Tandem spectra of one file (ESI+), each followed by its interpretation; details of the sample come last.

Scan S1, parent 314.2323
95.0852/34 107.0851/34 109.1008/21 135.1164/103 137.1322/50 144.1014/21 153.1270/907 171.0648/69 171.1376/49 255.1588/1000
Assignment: Composition C17H32NO4+; not identified further. Class: Fatty Acyls. Observed at 7.7 min.

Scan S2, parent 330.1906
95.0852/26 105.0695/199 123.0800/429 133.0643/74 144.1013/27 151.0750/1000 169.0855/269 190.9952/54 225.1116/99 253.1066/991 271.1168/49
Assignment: Composition C16H28NO6+; not identified further. Class: Fatty Acyls. Observed at 4.9 min.

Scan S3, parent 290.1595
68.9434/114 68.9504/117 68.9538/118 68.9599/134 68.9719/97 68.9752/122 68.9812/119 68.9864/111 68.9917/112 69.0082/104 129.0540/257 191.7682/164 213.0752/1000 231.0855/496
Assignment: Composition C13H24NO6+; not identified further. Class: Fatty Acyls. Observed at 2.3 min.

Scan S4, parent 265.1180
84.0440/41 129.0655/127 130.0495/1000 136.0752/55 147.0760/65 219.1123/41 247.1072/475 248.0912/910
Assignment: C13H16N2O4, [M+H]+: Phenylacetylglutamine or an isomer (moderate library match). NC(=O)CCC(NC(=O)Cc1ccccc1)C(=O)O. (Carboxylic acids and derivatives). Observed at 4.8 min.

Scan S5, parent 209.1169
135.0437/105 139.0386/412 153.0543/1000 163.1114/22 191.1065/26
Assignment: Composition C12H17O3+; not identified further. Observed at 8.7 min.

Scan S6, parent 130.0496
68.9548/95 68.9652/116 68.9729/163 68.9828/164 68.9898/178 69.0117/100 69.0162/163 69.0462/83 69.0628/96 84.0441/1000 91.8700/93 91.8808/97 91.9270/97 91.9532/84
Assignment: Composition C5H8NO3+; not identified further. Observed at 8.8 min.

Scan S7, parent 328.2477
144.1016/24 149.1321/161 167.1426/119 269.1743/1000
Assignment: Composition C18H34NO4+; not identified further. Class: Fatty Acyls. Observed at 8.6 min.

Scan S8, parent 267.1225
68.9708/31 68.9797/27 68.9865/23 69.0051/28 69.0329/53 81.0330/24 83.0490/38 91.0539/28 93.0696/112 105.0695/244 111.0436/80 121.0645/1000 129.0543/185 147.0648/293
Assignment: Composition C14H19O5+; not identified further. Observed at 9.5 min.

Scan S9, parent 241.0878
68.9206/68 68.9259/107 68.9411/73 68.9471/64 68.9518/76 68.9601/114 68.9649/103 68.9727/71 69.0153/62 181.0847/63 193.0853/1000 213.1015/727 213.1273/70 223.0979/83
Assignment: No annotation. Observed at 5.2 min.

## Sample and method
Species: Homo sapiens
MS platform: LTQ Orbitrap
Treatment: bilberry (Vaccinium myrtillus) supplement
Time: 120 min
Material: urine
Method: positive ionization, DDA, LTQ Orbitrap
Study: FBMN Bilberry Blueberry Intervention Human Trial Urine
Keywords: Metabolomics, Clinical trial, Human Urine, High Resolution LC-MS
